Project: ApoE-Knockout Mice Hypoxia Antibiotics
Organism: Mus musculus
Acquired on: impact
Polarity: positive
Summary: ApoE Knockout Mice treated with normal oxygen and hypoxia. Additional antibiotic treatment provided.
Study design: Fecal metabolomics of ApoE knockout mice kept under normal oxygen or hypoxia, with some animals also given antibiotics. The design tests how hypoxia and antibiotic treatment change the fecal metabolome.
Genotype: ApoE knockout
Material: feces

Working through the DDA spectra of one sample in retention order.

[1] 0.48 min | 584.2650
- very strong, > 50 %: 126.0549 [C6H8NO2+], 144.0661 [C6H10NO3+], 186.0764 [C8H12NO4+], 204.0871 [C8H14NO5+], 219.1310
- strong, 15–50 %: 138.0563, 168.0649 [C8H10NO3+], 201.1224 [C9H17N2O3+], 217.1178 [C9H17N2O4+], 274.0920 [C11H16NO7+]
Annotation?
Likely formula C23H41N3O14 ([M+H]+, ion C23H42N3O14+). Confidence 0.93.

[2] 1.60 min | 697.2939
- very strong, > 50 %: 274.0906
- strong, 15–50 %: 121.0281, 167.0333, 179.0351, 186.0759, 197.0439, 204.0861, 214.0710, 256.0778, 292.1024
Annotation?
Unassigned.

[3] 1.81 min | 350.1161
- very strong, > 50 %: 106.0649 [C7H8N+]
- strong, 15–50 %: 113.9999 [C4H4NOS+], 114.0371 [C5H8NS+], 118.0650 [C8H8N+], 146.0598 [C9H8NO+], 160.0426 [C6H10NO2S+ (loss of C10H10N2O2)], 164.0528 [C9H10NS+ (loss of C7H10N2O4)], 174.0542 [C10H8NO2+ (loss of C6H12N2O2S)], 192.0475 [C10H10NOS+ (loss of C6H10N2O3)]
- medium, 4–15 %: 165.0651 [C8H9N2O2+ (loss of C8H11NO2S)]
What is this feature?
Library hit: Ampicillin; C16H19N3O4S; [M+H]+; N(C(=O)C(N)c1ccccc1)C1C(=O)N2C1SC(C)(C)C2C(=O)O.

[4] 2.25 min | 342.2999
- very strong, > 50 %: 342.2994 [precursor]
- strong, 15–50 %: 188.1641 [C10H22NO2+ (loss of C10H18O)], 200.2006 [C12H26NO+ (loss of C8H14O2)]
- medium, 4–15 %: 170.1536 [C10H20NO+ (loss of C10H20O2)]
- weak, ≤ 4 %: 125.0957 [C8H13O+], 171.1595, 186.1485 [C10H20NO2+ (loss of C10H20O)], 189.1666, 198.1824, 201.2029
What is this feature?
Composition C20H40NO3+; not identified further. Confidence 0.99.

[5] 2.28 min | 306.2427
- very strong, > 50 %: 91.0544 [C7H7+], 214.1799 [C12H24NO2+ (loss of C7H8)]
- strong, 15–50 %: 215.1803, 306.2413 [precursor]
- medium, 4–15 %: 100.0050, 135.0806 [C9H11O+ (loss of C10H21NO)], 145.1063, 163.1077, 181.0658, 263.0832
What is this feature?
Composition C19H32NO2+; not identified further. Confidence 0.98.

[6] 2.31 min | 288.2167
- very strong, > 50 %: 85.0282 [C4H5O2+]
- strong, 15–50 %: 86.0322, 144.1022 [C7H14NO2+ (loss of C8H16O2)]
- medium, 4–15 %: 133.0652 [C9H9O+ (loss of C6H21NO3)], 145.1266, 162.1153, 174.0944, 229.1398, 252.2324, 288.2138 [precursor]
What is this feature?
Composition C15H30NO4+; not identified further. Confidence 0.99.

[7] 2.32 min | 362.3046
- very strong, > 50 %: 91.0543 [C7H7+], 270.2425 [C16H32NO2+ (loss of C7H8)], 362.3033 [precursor]
- strong, 15–50 %: 254.2462 [C16H32NO+ (loss of C7H8O)]
- medium, 4–15 %: 119.0842, 159.1151, 228.0411, 252.2317 [C16H30NO+ (loss of C7H10O)], 255.2489, 271.2463
Best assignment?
Composition C23H40NO2+; not identified further. Confidence 0.98.

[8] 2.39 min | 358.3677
- very strong, > 50 %: 358.3676 [precursor]
- medium, 4–15 %: 184.2057 [C12H26N+ (loss of C10H22O2)], 202.2164 [C12H28NO+ (loss of C10H20O)], 356.3513
- weak, ≤ 4 %: 137.0592, 185.2081, 200.2012 [C12H26NO+ (loss of C10H22O)], 203.2191
Which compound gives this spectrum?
Likely formula C22H48NO2 ([M]+, ion C22H48NO2+). Confidence 0.87.
Chance of each structure for C22H48NO2 [M]+: 0.19 C[N+](C)(CCCCCCCCCCO)CCCCCCCCCCO (in silico); 0.81 something else

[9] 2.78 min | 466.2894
- very strong, > 50 %: 184.0729 [C5H15NO4P+]
- strong, 15–50 %: 104.1057, 159.1166 [C12H15+]
- medium, 4–15 %: 108.0072, 124.9969, 185.0779, 193.1034, 239.1096, 257.1912, 283.0761
What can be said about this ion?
Fragments are those of a lysophosphatidylcholine. Mass fits LPC 14:1, C22H44NO7P, as [M+H]+. Double-bond position and branching are not determined.

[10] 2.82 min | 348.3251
- very strong, > 50 %: 91.0542 [C7H7+], 256.2630 [C16H34NO+ (loss of C7H8)], 348.3262 [precursor]
- strong, 15–50 %: 257.2668
- medium, 4–15 %: 92.0580, 98.1061, 165.0891, 238.2398, 240.2673 [C16H34N+ (loss of C7H8O)], 330.3091
Identity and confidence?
Composition C23H42NO+; not identified further. Confidence 0.98.

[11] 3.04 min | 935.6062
- very strong, > 50 %: 468.3084
- strong, 15–50 %: 104.1070 [C5H14NO+], 184.0736 [C5H15NO4P+], 469.3102
- medium, 4–15 %: 450.2953 [C22H45NO6P+], 470.3142, 935.6070 [precursor]
Annotation?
Composition C44H93N2O14P2+; not identified further. Class: Glycerophospholipids. Confidence 0.98.

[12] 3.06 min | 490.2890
- very strong, > 50 %: 184.0732
- strong, 15–50 %: 104.1070 [C5H14NO+], 146.9810 [C2H5NaO4P+], 431.2155 [C19H37NaO7P+ (loss of C3H9N)]
- medium, 4–15 %: 86.0965 [C5H12N+], 119.0832, 125.0004, 285.2440, 309.2430 [C19H33O3+ (loss of C3H13NNaO4P)], 432.2113 [C18H36NNaO7P+ (loss of C4H10)]
What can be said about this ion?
Composition C22H46NNaO7P+; not identified further. Class: Glycerophospholipids. Confidence 0.98.

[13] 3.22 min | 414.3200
- very strong, > 50 %: 85.0274 [C4H5O2+], 130.0482, 144.1010 [C7H14NO2+], 414.3186 [precursor]
- strong, 15–50 %: 95.0850 [C7H11+], 109.1011 [C8H13+], 121.1014 [C9H13+], 133.0610, 145.0488 [C6H9O4+], 211.2039
Identity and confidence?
Lipid: CAR 16:1;O (C23H43NO5, [M+H]+). Only the carbons, unsaturation and extra oxygens of the chain are known.

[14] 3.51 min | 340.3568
- very strong, > 50 %: 340.3567 [precursor]
- strong, 15–50 %: 186.2216 [C12H28N+ (loss of C10H18O)], 200.2009 [C12H26NO+ (loss of C10H20)]
- weak, ≤ 4 %: 95.0853, 184.2063 [C12H26N+ (loss of C10H20O)], 187.2245, 198.1850 [C12H24NO+ (loss of C10H22)], 201.2049, 202.2152
What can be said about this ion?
Likely formula C22H46NO ([M]+, ion C22H46NO+). Confidence 0.95.
Chance of each structure for C22H46NO [M]+: 0.21 CCCCCCCCCC[N+](C)(C)CCCCCCCCC(C)=O (in silico); 0.79 something else

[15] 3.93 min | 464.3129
- very strong, > 50 %: 292.2993 [C20H38N+ (loss of C3H9O6P)]
- strong, 15–50 %: 293.3001, 310.3101 [C20H40NO+ (loss of C3H7O5P)]
- medium, 4–15 %: 155.0144, 311.3112, 390.2767 [C20H41NO4P+ (loss of C3H6O2)]
- weak, ≤ 4 %: 95.0857, 98.0965, 446.3034 [C23H45NO5P+ (loss of H2O)], 447.3129
Best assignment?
[M+H]+ of C23H46NO6P. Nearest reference: LPE O-18:2; the fit is partial. The chain is known only by its carbons and double bonds.

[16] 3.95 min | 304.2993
- very strong, > 50 %: 91.0544 [C7H7+], 212.2367 [C14H30N+ (loss of C7H8)], 304.2984 [precursor]
- strong, 15–50 %: 213.2407
- medium, 4–15 %: 92.0579
- weak, ≤ 4 %: 184.0758
Best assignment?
[M]+ of C21H38N: Benzododecinium, CCCCCCCCCCCC[N+](C)(C)Cc1ccccc1, or an isomer much like it. Confidence 0.96.
Chance of each structure for C21H38N [M]+: 0.96 Benzododecinium, CCCCCCCCCCCC[N+](C)(C)Cc1ccccc1; 0.04 something else

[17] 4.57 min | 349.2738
- very strong, > 50 %: 123.0799 [C8H11O+], 293.2104 [C18H29O3+ (loss of C4H8)], 349.2721 [precursor]
- strong, 15–50 %: 109.0653 [C7H9O+], 124.0831, 137.0949 [C9H13O+], 179.1430 [C12H19O+ (loss of C10H18O2)], 294.2130
- medium, 4–15 %: 95.0852 [C7H11+], 163.1072
Annotation?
Composition C22H37O3+; not identified further. Confidence 0.96.

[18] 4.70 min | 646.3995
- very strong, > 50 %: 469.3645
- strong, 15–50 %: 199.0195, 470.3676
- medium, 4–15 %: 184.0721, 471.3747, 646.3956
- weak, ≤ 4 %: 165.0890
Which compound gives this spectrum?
No confident match or formula.

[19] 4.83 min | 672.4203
- very strong, > 50 %: 146.9828, 489.3512, 613.3455 [C30H55NaO9P+ (loss of C3H9N)]
- strong, 15–50 %: 109.1019 [C8H13+], 164.9923 [C2H7NaO5P+], 467.3708, 490.3598, 614.3527, 672.4191 [precursor]
- medium, 4–15 %: 173.1190 [C12H15N+•]
What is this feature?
[M+Na]+ of PC 25:1;O, C33H64NO9P. Confidence 0.92.

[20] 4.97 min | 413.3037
- very strong, > 50 %: 135.1164 [C10H15+], 175.1112 [C12H15O+], 277.2139, 413.3068 [precursor]
- strong, 15–50 %: 107.0840, 121.1014 [C9H13+], 149.0963 [C10H13O+], 161.0962 [C11H13O+], 163.1509, 173.0967 [C12H13O+]
Annotation?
Composition C27H41O3+; not identified further. Class: Steroids and steroid derivatives. Confidence 1.00.
Chance of each structure: 0.13 CC(CCCC(C)C1CCC2C3C=CC4=CC(=O)CCC4(C)C3CCC12C)C(=O)O as [M+H]+ (in silico); 0.12 3beta-hydroxycholest-5-en-7-one-26-oate, CC(CCCC(C)C1CCC2C3C(=O)C=C4CC(O)CCC4(C)C3CCC12C)C(=O)O as [M+H-H2O]+; 0.75 something else

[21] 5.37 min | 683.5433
- very strong, > 50 %: 353.2652 [C19H38NaO4+]
- strong, 15–50 %: 354.2670
- medium, 4–15 %: 81.0357, 184.0748, 199.9175, 218.9149, 282.2790, 285.1777, 348.9956, 353.2174 [C16H33O8+]
Annotation?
Composition C38H76NaO8+; not identified further. Confidence 0.95.

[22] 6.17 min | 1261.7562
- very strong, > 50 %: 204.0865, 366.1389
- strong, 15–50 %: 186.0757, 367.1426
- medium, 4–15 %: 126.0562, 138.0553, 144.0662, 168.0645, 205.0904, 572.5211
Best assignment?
Not annotated.

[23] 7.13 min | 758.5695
- very strong, > 50 %: 184.0735 [C5H15NO4P+]
- strong, 15–50 %: 756.5598
- medium, 4–15 %: 185.0776, 758.5612 [precursor]
Identity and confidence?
[M+H]+ of PC 34:2, C42H80NO8P. Confidence 0.96.
